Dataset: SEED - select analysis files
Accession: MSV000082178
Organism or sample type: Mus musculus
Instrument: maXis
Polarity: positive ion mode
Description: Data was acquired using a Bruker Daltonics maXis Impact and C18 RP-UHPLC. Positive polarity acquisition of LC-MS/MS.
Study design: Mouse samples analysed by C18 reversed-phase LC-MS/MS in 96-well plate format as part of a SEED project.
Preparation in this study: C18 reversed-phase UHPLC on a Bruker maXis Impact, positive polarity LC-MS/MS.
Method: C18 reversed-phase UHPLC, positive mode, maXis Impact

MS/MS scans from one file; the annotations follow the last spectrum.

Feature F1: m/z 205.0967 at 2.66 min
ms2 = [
    (118.0654, 100, "C8H8N+ from *c1c[nH]c2ccccc12"),
    (146.0599, 98, "C9H8NO+ (loss of C2H5NO)"),
    (143.0726, 51, "C10H9N+•"),
    (144.0801, 41, "C10H10N+ (loss of CH3NO2)"),
    (132.0812, 28, "C9H10N+ from *Cc1c[nH]c2ccccc12"),
    (142.0650, 22, "C10H8N+ (loss of CH5NO2)"),
    (130.0650, 21, "C9H8N+ indolylmethyl (quinolinium)"),
    (170.0598, 21, "C11H8NO+ (loss of H2O + NH3)"),
    (159.0920, 18, "C10H11N2+ tryptophan immonium"),
    (188.0704, 16, "C11H10NO2+ (loss of NH3)"),
    (115.0545, 16, "C9H7+ (loss of C2H6N2O2)"),
    (117.0590, 13),
    (91.0547, 8, "C7H7+ (loss of C4H6N2O2)"),
    (119.0685, 7),
    (147.0629, 6),
    (155.0611, 5)
]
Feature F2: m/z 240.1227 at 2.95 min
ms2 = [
    (140.0708, 100, "C7H10NO2+ (loss of C5H8O2)"),
    (125.0470, 65, "C6H7NO2+•"),
    (240.1216, 24, "C12H18NO4+ precursor"),
    (141.0721, 6),
    (83.0503, 5),
    (101.0581, 5),
    (126.0513, 5),
    (120.0782, 4),
    (147.1115, 4)
]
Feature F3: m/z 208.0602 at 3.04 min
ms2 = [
    (162.0549, 100, "C9H8NO2+ (loss of CH2O2)"),
    (144.0446, 24, "C9H6NO+ (loss of CH2O2 + H2O)"),
    (134.0601, 18, "C8H8NO+ (loss of C2H2O3)"),
    (116.0499, 12, "C8H6N+ (loss of C2H4O4)"),
    (148.0394, 8, "C8H6NO2+ (loss of C2H4O2)"),
    (163.0580, 7)
]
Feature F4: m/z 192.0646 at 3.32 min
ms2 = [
    (146.0601, 100, "C9H8NO+ (loss of CH2O2)"),
    (128.0491, 47, "C9H6N+ (loss of CH2O2 + H2O)"),
    (147.0636, 12),
    (132.0455, 8),
    (129.0505, 7),
    (118.0636, 5),
    (91.0551, 5, "C7H7+ (loss of C3H3NO3)"),
    (135.0446, 5)
]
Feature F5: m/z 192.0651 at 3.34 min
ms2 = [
    (146.0599, 100, "C9H8NO+ (loss of CH2O2)"),
    (128.0500, 45, "C9H6N+ (loss of CH2O2 + H2O)"),
    (132.0448, 15, "C8H6NO+ (loss of C2H4O2)"),
    (147.0624, 7),
    (118.0644, 5, "C8H8N+ (loss of C2H2O3)"),
    (129.0501, 4)
]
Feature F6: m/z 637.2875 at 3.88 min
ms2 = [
    (452.2180, 100, "C25H30N3O5+ (loss of C8H11NO4)"),
    (311.1384, 57, "C18H19N2O3+"),
    (619.2725, 36),
    (478.1976, 33, "C26H28N3O6+ (loss of C7H13NO3)"),
    (339.1320, 33, "C16H21NO7+•"),
    (166.0849, 28, "C7H10N4O+•"),
    (453.2239, 24),
    (312.1435, 24),
    (337.1180, 21, "C19H17N2O4+"),
    (338.1222, 21),
    (479.2004, 19),
    (620.2800, 18),
    (313.1559, 14),
    (120.0813, 11, "C8H10N+"),
    (593.2962, 10, "C32H41N4O7+ (loss of CO2)"),
    (313.1284, 9),
    (287.1390, 9, "C16H19N2O3+"),
    (136.0748, 8, "C8H10NO+"),
    (385.1411, 8),
    (340.1388, 8, "C16H22NO7+"),
    (140.0703, 8, "C7H10NO2+"),
    (357.1437, 8, "C19H21N2O5+")
]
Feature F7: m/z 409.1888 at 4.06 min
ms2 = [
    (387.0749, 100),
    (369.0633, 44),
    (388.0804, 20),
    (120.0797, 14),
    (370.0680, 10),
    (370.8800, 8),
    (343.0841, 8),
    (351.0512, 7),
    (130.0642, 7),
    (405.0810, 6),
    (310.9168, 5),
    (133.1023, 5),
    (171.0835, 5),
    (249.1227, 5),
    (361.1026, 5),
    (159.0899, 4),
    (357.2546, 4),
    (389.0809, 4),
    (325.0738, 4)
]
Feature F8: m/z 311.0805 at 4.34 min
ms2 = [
    (156.0770, 100, "C6H10N3O2+ (loss of C6H5NO2S)"),
    (156.0112, 42, "C6H6NO2S+ (loss of C6H9N3O2)"),
    (108.0445, 38, "C6H6NO+"),
    (92.0502, 25, "C6H6N+"),
    (311.0801, 19, "C12H15N4O4S+ precursor"),
    (245.1010, 10),
    (154.0607, 7, "C6H8N3O2+ (loss of C6H7NO2S)"),
    (218.0235, 7, "C6H8N3O4S+ (loss of C6H7N)"),
    (155.0694, 7, "C8H11O3+ (loss of C4H4N4OS)"),
    (173.0578, 6),
    (127.0501, 6, "C5H7N2O2+ (loss of C7H8N2O2S)"),
    (141.0521, 6),
    (157.0795, 4)
]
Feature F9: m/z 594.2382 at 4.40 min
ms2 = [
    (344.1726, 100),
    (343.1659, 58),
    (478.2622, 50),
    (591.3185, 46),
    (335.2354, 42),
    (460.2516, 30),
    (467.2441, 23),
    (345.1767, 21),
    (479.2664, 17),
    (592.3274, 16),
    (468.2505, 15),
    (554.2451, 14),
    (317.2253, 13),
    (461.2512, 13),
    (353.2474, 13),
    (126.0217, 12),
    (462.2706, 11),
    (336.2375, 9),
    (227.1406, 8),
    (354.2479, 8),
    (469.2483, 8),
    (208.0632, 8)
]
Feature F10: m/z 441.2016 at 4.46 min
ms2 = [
    (177.0542, 100, "C10H9O3+"),
    (145.0282, 33, "C9H5O2+"),
    (178.0572, 14),
    (265.1533, 9),
    (117.0330, 7, "C8H5O+"),
    (146.0333, 7),
    (149.0591, 6, "C9H9O2+")
]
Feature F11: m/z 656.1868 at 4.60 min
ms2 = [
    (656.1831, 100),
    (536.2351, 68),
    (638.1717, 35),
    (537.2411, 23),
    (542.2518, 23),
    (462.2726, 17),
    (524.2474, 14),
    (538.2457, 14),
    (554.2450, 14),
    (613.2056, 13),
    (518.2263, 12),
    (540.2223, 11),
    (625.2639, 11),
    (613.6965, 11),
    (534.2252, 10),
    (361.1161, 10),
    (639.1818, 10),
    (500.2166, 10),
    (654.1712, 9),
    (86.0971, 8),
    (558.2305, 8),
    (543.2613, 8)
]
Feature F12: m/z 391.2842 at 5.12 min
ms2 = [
    (355.2629, 100, "C24H35O2+ (loss of 2 H2O)"),
    (159.1169, 57, "C12H15+"),
    (147.1175, 32, "C11H15+"),
    (161.1320, 32, "C12H17+"),
    (356.2672, 27),
    (135.1175, 26, "C10H15+"),
    (337.2528, 24, "C24H33O+ (loss of 3 H2O)"),
    (133.1013, 22, "C10H13+"),
    (173.1327, 20, "C13H17+"),
    (145.1017, 20, "C11H13+"),
    (199.1480, 19, "C15H19+ (loss of C9H20O4)"),
    (149.1326, 18, "C11H17+"),
    (185.1326, 18, "C14H17+"),
    (213.1638, 18, "C16H21+ (loss of C8H18O4)"),
    (195.1393, 16),
    (105.0707, 16, "C8H9+"),
    (119.0857, 15, "C9H11+"),
    (177.1272, 15, "C12H17O+"),
    (157.1014, 15, "C12H13+"),
    (121.1014, 14, "C9H13+"),
    (107.0859, 14, "C8H11+"),
    (373.2733, 12, "C24H37O3+ (loss of H2O)")
]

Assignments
F1 (205.0967): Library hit: Tryptophan; C11H12N2O2; [M+H]+; NC(Cc1c[nH]c2ccccc12)C(=O)O. Class: Organoheterocyclic compounds > Indoles and derivatives.
F2 (240.1227): Likely formula C12H17NO4 ([M+H]+, ion C12H18NO4+).
F3 (208.0602): Likely formula C10H9NO4 ([M+H]+, ion C10H10NO4+). Class: Indoles and derivatives.
Possible structures for C10H9NO4 [M+H]+ (probability): 2-(7-hydroxy-2-oxo-1,3-dihydroindol-3-yl)acetic acid, O=C(O)CC1C(=O)Nc2c(O)cccc21: 14% | 2-(6-hydroxy-2-oxo-1,3-dihydroindol-3-yl)acetic acid, O=C(O)CC1C(=O)Nc2cc(O)ccc21: 5% | 2-(5-hydroxy-2-oxo-1,3-dihydroindol-3-yl)acetic acid, O=C(O)CC1C(=O)Nc2ccc(O)cc21 (in silico): 3% | other: 78%
F4 (192.0646): Putatively (2-oxo-2,3-dihydro-1H-indol-3-yl)acetic acid (C10H9NO3, [M+H]+): O=C(O)CC1C(O)=Nc2ccccc21 Alternative with the same formula: 2-oxo-1,2,3,4-tetrahydroquinoline-4-carboxylic acid (O=C1CC(C(=O)O)c2ccccc2N1). Compound class: Organoheterocyclic compounds / Indoles and derivatives.
F5 (192.0651): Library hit: (2-oxo-2,3-dihydro-1H-indol-3-yl)acetic acid; C10H9NO3; [M+H]+; c1ccc2c(c1)N=C(O)C2CC(=O)O. The spectrum does not separate it from 2-oxo-1,2,3,4-tetrahydroquinoline-4-carboxylic acid (O=C1CC(C(=O)O)c2ccccc2N1). Class: Indoles and derivatives.
F6 (637.2875): Likely formula C33H40N4O9 ([M+H]+, ion C33H41N4O9+).
Possible structures for C33H40N4O9 [M+H]+ (probability): CC1=C(CCC(=O)O)C(=Cc2[nH]c(CC3NC(=O)C(C(O)CO)=C3C)c(C)c2CCC(=O)O)N=C1C=C1NC(=O)C(C)=C1CCO (in silico): 6% | Cc1c(C=O)[nH]c(Cc2[nH]c3c(c2C)C(=O)C(C(=O)O)C3c2[nH]c(CC3NC(=O)C(CO)C3C)c(C)c2CCC(=O)O)c1CCO (in silico): 4% | other: 90%
F7 (409.1888): No annotation.
F8 (311.0805): [M+H]+ of Sulfadimethoxine (C12H14N4O4S); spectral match. COc1cc(NS(=O)(=O)c2ccc(N)cc2)nc(OC)n1 The spectrum does not separate it from Sulfadoxine (COc1ncnc(NS(=O)(=O)c2ccc(N)cc2)c1OC). (Benzenoids / Benzene and substituted derivatives)
F9 (594.2382): Unassigned.
F10 (441.2016): Level 3: C24H28N2O6 | [M+H]+ | Diferuloyl putrescine or isomer | COc1cc(C=CC(=O)NCCCCNC(=O)C=Cc2ccc(O)c(OC)c2)ccc1O. Compound class: Benzenoids > Phenols.
F11 (656.1868): No confident match or formula.
F12 (391.2842): Likely formula C24H38O4 ([M+H]+, ion C24H39O4+). Class: Steroids and steroid derivatives.
Possible structures (probability): CC(CCC(=O)O)C1CCC2C3CC(=O)C4CC(O)CCC4(C)C3CCC12C as [M+H]+: 16% | 3beta,7beta-Dihydroxychol-5-en-24-oic Acid, CC(CCC(=O)O)C1CCC2C3C(O)C=C4CC(O)CCC4(C)C3CCC12C as [M+H]+: 6% | Muricholic acid, CC(CCC(=O)O)C1CCC2C3C(O)C(O)C4CC(O)CCC4(C)C3CCC12C as [M+H-H2O]+: 4% | 12alpha-hydroxy-3-oxo-5beta-cholan-24-oate, CC(CCC(=O)O)C1CCC2C3CCC4CC(=O)CCC4(C)C3CC(O)C12C as [M+H]+: 4% | other: 70%
